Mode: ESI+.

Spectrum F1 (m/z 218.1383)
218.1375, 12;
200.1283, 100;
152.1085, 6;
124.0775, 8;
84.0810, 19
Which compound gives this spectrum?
Ion formula C10H20NO4+; adduct and structure open. (p = 1.00). RT = 2203 s.
Peak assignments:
  84.0810: C5H10N+
  152.1085: C9H14NO+ (CH6O3 lost)
  200.1283: C10H18NO3+ (H2O lost)
  218.1375: C10H20NO4+ (precursor)

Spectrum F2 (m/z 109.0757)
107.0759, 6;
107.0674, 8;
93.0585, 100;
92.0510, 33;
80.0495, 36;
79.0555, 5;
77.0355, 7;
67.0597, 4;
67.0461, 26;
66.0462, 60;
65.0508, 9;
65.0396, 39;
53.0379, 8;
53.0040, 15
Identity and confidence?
C6H9N2+; most likely C6H8N2 as [M+H]+. No structure assigned. (p = 0.94). RT = 2192 s.
Peak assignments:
  53.0379: C4H5+ (C2H4N2 lost)
  65.0396: C5H5+ (CH4N2 lost)
  80.0495: C5H6N+ (CH3N lost)
  93.0585: C6H7N+•

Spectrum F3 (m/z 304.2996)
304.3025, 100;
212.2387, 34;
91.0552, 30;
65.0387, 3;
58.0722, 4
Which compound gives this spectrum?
Ion formula C21H38N+; adduct and structure open. Likely class: Benzene and substituted derivatives. (p = 1.00). RT = 2197 s.
Peak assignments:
  65.0387: C5H5+
  91.0552: C7H7+
  212.2387: C14H30N+ (C7H8 lost)
  304.3025: C21H38N+ (precursor)

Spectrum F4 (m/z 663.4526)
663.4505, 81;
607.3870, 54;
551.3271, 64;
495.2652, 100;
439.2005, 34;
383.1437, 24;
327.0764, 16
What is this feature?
[M+H]+, C42H63O4P, CC(C)(C)c1ccc(OP(=O)(Oc2ccc(C(C)(C)C)cc2C(C)(C)C)Oc2ccc(C(C)(C)C)cc2C(C)(C)C)c(C(C)(C)C)c1, Tris(2,4-di-tert-butylphenyl)phosphate [level 2]. Compound class: Organic acids and derivatives / Organic phosphoric acids and derivatives. RT = 2217 s.
Peak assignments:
  383.1437: C22H24O4P+
  495.2652: C30H40O4P+
  551.3271: C34H48O4P+
  663.4505: C42H64O4P+ (precursor)

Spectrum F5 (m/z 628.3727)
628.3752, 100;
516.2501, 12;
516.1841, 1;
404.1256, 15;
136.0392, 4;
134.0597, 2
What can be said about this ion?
Bemotrizinol, C38H49N3O5, [M+H]+, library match (level 2). SMILES CCCCC(CC)COc1ccc(-c2nc(-c3ccc(OC)cc3)nc(-c3ccc(OCC(CC)CCCC)cc3O)n2)c(O)c1. (Benzenoids > Phenol ethers). RT = 2242 s.
Peak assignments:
  134.0597: C8H8NO+
  136.0392: C7H6NO2+
  404.1256: C22H18N3O5+
  516.2501: C30H34N3O5+
  628.3752: C38H50N3O5+ (precursor)

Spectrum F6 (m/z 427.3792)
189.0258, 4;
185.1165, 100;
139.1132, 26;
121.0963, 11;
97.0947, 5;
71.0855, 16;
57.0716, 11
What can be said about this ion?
C26H51O4+; most likely C26H50O4 as [M+H]+. No structure assigned. Likely class: Fatty Acyls. (p = 0.98). RT = 2336 s.
Peak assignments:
  71.0855: C5H11+
  139.1132: C9H15O+
  185.1165: C10H17O3+
Chance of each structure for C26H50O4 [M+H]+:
  bis (2ethylhexyl) sebacate, CCCCC(CC)COC(=O)CCCCCCCCC(=O)OCC(CC)CCCC 21%
  Dioctyl sebacate, CCCCCCCCOC(=O)CCCCCCCCC(=O)OCCCCCCCC 8%
  none of these 71%

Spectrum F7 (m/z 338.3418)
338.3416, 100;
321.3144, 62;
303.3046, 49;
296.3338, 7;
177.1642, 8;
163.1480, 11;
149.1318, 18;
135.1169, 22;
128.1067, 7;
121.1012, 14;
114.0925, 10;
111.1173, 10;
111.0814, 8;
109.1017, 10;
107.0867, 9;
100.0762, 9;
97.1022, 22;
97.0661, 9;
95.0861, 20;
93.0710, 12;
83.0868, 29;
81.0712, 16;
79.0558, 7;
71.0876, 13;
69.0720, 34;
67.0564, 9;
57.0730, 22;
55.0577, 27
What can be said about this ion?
Ion formula C22H44NO+; adduct and structure open. Likely class: Fatty Acyls. (p = 1.00). RT = 2186 s.
Peak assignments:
  81.0712: C6H9+
  83.0868: C6H11+
  93.0710: C7H9+
  95.0861: C7H11+
  97.0661: C6H9O+
  97.1022: C7H13+
  100.0762: C5H10NO+
  107.0867: C8H11+
  109.1017: C8H13+
  111.0814: C7H11O+
  111.1173: C8H15+
  114.0925: C6H12NO+
  121.1012: C9H13+
  128.1067: C7H14NO+
  135.1169: C10H15+
  149.1318: C11H17+
  163.1480: C12H19+
  177.1642: C13H21+
  296.3338: C20H42N+ (C2H2O lost)
  303.3046: C22H39+ (H2O + NH3 lost)
  321.3144: C22H41O+ (NH3 lost)
  338.3416: C22H44NO+ (precursor)

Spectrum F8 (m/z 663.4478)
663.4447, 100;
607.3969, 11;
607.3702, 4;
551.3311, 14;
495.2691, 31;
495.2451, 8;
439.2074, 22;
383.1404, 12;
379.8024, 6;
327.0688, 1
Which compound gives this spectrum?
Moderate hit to Tris(2,4-di-tert-butylphenyl)phosphate, c1(C(C)(C)C)cc(C(C)(C)C)ccc1OP(=O)(Oc1ccc(C(C)(C)C)cc1C(C)(C)C)Oc1ccc(C(C)(C)C)cc1C(C)(C)C; C42H63O4P as [M+H]+. The formula is firmer than the structure. Class: Organic acids and derivatives > Organic phosphoric acids and derivatives. RT = 2174 s.
Peak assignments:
  383.1404: C22H24O4P+
  439.2074: C26H32O4P+
  495.2691: C30H40O4P+
  551.3311: C34H48O4P+
  607.3969: C38H56O4P+ (C4H8 lost)

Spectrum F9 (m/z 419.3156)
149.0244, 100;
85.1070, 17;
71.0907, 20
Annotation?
Ion formula C26H43O4+; adduct and structure open. Likely class: Benzene and substituted derivatives. (p = 1.00). RT = 2427 s.
Peak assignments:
  149.0244: C8H5O3+
Chance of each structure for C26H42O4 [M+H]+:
  Diisononyl phthalate, CC(C)CCCCCCOC(=O)c1ccccc1C(=O)OCCCCCCC(C)C 18%
  none of these 82%

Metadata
Source given for the study: vinegar
MS platform: Agilent 5977B,  TripleTOF5600
Material: commercial vinegar
Dataset: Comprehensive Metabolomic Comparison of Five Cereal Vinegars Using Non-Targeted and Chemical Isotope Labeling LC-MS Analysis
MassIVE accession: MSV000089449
